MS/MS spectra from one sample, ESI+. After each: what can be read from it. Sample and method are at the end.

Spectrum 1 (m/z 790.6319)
(184.0720,999) C5H15NO4P+,(314.3560,505),(185.0181,305),(186.0380,160),(774.3431,122),(732.5801,81),(86.0870,59)
Best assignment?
Fragments are those of a phosphatidylcholine. Mass fits PC 36:0, C44H88NO8P, as [M+H]+. Sum composition; the individual chains are not resolved. It comes off at 31.3 min.

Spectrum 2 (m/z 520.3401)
(184.0641,999),(104.1111,532),(502.3950,148),(503.2880,109),(429.3640,78),(282.2881,73),(74.0331,71),(86.0971,51) C5H12N+,(102.1371,42)
Best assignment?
The ion is C26H51NO7P+. Likely class: Glycerophospholipids. Estimated probability 0.98. It comes off at 22.3 min.

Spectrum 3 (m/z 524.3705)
(184.0591,999) C8H10NO4+,(104.1031,698),(506.4410,136),(86.1011,46)
What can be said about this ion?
The ion is C26H55NO7P+. Estimated probability 0.98. It comes off at 28.7 min.

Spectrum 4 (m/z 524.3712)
(184.0730,999) C5H15NO4P+,(104.0991,750),(506.4350,173),(185.0961,62) C13H13O+,(105.0620,55),(186.0690,52),(86.0451,50)
Annotation?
The ion is C26H55NO7P+. Likely class: Glycerophospholipids. Estimated probability 0.98. It comes off at 24.8 min.

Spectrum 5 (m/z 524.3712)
(184.1100,999) C6H19NO3P+,(104.0340,685) C3H6NO3+,(506.3961,164)
Identity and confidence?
The ion is C26H55NO7P+. Likely class: Glycerophospholipids. Estimated probability 0.99. It comes off at 19.4 min.

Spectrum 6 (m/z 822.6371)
(184.0760,999) C12H10NO+,(639.6580,303),(763.6530,251),(638.5840,43) C43H76NO2+
Identity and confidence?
[M+H]+ of PC O-40:5, C48H88NO7P. Estimated probability 0.91. It comes off at 30.0 min.

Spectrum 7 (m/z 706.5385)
(184.0721,999) C5H15NO4P+,(185.0470,357) C11H7NO2+•,(186.0491,68),(86.0810,63),(651.4690,48)
Annotation?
Level 3: PC 30:0 | C38H76NO8P | [M+H]+. It comes off at 31.7 min.

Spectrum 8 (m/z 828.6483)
(184.0721,999) C5H15NO4P+,(647.5840,420) C41H77NO4+•,(771.4990,153),(185.1330,146),(86.0191,94),(146.8900,76),(625.6350,45)
Annotation?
The ion is C47H91NO8P+. Likely class: Glycerophospholipids. Estimated probability 0.94. It comes off at 29.9 min.

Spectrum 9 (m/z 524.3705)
(184.0150,999) C7H7NO3P+,(104.1060,699) C5H14NO+,(184.9890,342),(507.3670,207),(258.0361,45)
Which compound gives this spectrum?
The ion is C26H55NO7P+. Estimated probability 0.90. It comes off at 30.1 min.

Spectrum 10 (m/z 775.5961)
(184.0110,999) C6H4N2O5+•,(592.5991,678) C39H78NO2+,(716.5790,410),(146.9601,381),(570.6340,280),(315.3630,275),(185.0710,216) C11H9N2O+,(86.1001,180),(314.2940,178),(651.6460,79),(186.0930,65)
What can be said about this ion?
[M+NH4]+ of PC 34:2, C42H80NO8P. Estimated probability 0.94. It comes off at 29.4 min.

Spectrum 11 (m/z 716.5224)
(184.0721,999) C5H15NO4P+,(575.5660,662),(592.5750,105),(146.9530,95),(570.6271,49)
Which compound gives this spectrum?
The ion is C39H75NO8P+. Likely class: Glycerophospholipids. Estimated probability 0.92. It comes off at 25.5 min.

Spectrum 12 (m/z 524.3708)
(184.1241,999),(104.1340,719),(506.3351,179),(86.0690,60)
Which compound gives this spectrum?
The ion is C26H55NO7P+. Estimated probability 0.99. It comes off at 25.9 min.

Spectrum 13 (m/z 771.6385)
(184.0730,999) C5H15NO4P+,(613.6511,150),(631.7020,137)
Best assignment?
sphingomyelin; SM 39:2;O2; C44H87N2O6P; [M+H]+. Sum composition; the individual chains are not resolved. It comes off at 31.2 min.

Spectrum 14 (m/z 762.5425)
(184.0730,999) C5H15NO4P+,(184.9980,315),(186.0500,173),(385.3010,129),(86.0800,54)
What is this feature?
Level 3: PC O-36:7 | C44H76NO7P | [M+H]+. It comes off at 26.0 min.

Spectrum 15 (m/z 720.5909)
(184.0721,999) C5H15NO4P+,(597.4661,269),(185.0061,159),(146.8951,113),(575.5471,100)
What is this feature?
Lipid: PC O-32:0 (C40H82NO7P, [M+H]+). Sum composition; the individual chains are not resolved. It comes off at 29.6 min.

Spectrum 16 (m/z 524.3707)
(184.0150,999) C7H7NO3P+,(104.1401,704),(506.3750,194),(86.0160,45),(341.3070,42)
What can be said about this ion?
The ion is C26H55NO7P+. Likely class: Glycerophospholipids. Estimated probability 0.95. It comes off at 31.6 min.

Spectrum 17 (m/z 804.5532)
(621.5220,999),(184.0690,831),(745.5151,364) C44H74O7P+,(146.8790,225),(86.0790,154),(599.4860,89),(313.2840,58)
Identity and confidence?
The ion is C46H79NO8P+. Likely class: Glycerophospholipids. Estimated probability 1.00. It comes off at 25.8 min.

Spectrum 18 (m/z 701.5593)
(184.0730,999) C5H15NO4P+,(185.0721,296),(186.0390,128)
Which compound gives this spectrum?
Fragments are those of a sphingomyelin. Mass fits SM 34:2;O2, C39H77N2O6P, as [M+H]+. It comes off at 22.9 min.

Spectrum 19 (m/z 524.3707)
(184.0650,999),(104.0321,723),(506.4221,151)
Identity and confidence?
The ion is C26H55NO7P+. Likely class: Glycerophospholipids. Estimated probability 0.95. It comes off at 30.8 min.

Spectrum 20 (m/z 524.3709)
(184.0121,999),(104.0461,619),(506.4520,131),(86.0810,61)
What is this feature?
The ion is C26H55NO7P+. Likely class: Glycerophospholipids. Estimated probability 0.95. It comes off at 32.3 min.

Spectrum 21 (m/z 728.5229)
(184.0721,999) C5H15NO4P+,(185.0251,140),(86.0610,41)
Best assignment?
Fragments are those of a phosphatidylcholine. Mass fits PC 32:3, C40H74NO8P, as [M+H]+. It comes off at 22.0 min.

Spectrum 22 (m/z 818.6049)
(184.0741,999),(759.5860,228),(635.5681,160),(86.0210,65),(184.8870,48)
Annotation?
ether phosphatidylcholine; PC O-40:7; C48H84NO7P; [M+H]+. Only the total of carbons and double bonds is known. It comes off at 30.1 min.

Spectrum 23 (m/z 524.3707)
(184.0741,999),(104.1081,745),(105.1070,296),(185.0000,281) C7H6O4P+,(507.3121,203),(86.0700,75),(56.9610,53),(231.0581,48),(453.4680,43),(342.4211,43),(83.0371,42),(359.2000,41)
What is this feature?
Level 3: LPC 18:0 | C26H54NO7P | [M+H]+. Branching and the place of the chain on the backbone are not determined. It comes off at 33.0 min.

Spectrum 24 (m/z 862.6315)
(184.0721,999) C5H15NO4P+,(579.2830,439),(607.3620,353) C33H54NO7P+•,(86.0090,164),(606.2810,148),(185.0580,146),(578.2820,105),(104.0920,62),(520.2390,62),(603.5700,61) C40H75O3+,(146.9330,54),(804.5920,49),(519.1580,47),(817.4261,43),(680.5200,43) C36H75NO8P+,(265.2660,41)
Annotation?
Lipid: PC 42:6 (C50H88NO8P, [M+H]+). Only the total of carbons and double bonds is known. It comes off at 28.6 min.

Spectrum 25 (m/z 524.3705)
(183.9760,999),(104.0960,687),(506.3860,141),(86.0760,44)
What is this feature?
The ion is C26H55NO7P+. Likely class: Glycerophospholipids. Estimated probability 0.91. It comes off at 21.8 min.

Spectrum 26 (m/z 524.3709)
(184.0721,999) C5H15NO4P+,(506.3921,165),(368.4080,53),(86.0970,53) C5H12N+
What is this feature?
The ion is C26H55NO7P+. Likely class: Glycerophospholipids. Estimated probability 1.00. It comes off at 23.6 min.

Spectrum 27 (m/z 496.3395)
(184.0760,999) C12H10NO+,(478.3151,168),(86.0991,60),(313.2620,40)
Annotation?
The ion is C24H51NO7P+. Likely class: Glycerophospholipids. Estimated probability 1.00. It comes off at 23.9 min.

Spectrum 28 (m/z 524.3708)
(184.0880,999),(104.0841,667),(506.4351,181),(86.0591,45) C4H8NO+
Annotation?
The ion is C26H55NO7P+. Likely class: Glycerophospholipids. Estimated probability 0.95. It comes off at 29.4 min.

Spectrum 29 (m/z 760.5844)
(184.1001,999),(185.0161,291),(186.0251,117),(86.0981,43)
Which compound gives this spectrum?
The ion is C42H83NO8P+. Likely class: Glycerophospholipids. Estimated probability 0.97. It comes off at 27.2 min.

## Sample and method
Species: Homo sapiens
MS platform: Orbitrap Eclipse
Method: MS/MS in quadrupole linear ion trap
Material: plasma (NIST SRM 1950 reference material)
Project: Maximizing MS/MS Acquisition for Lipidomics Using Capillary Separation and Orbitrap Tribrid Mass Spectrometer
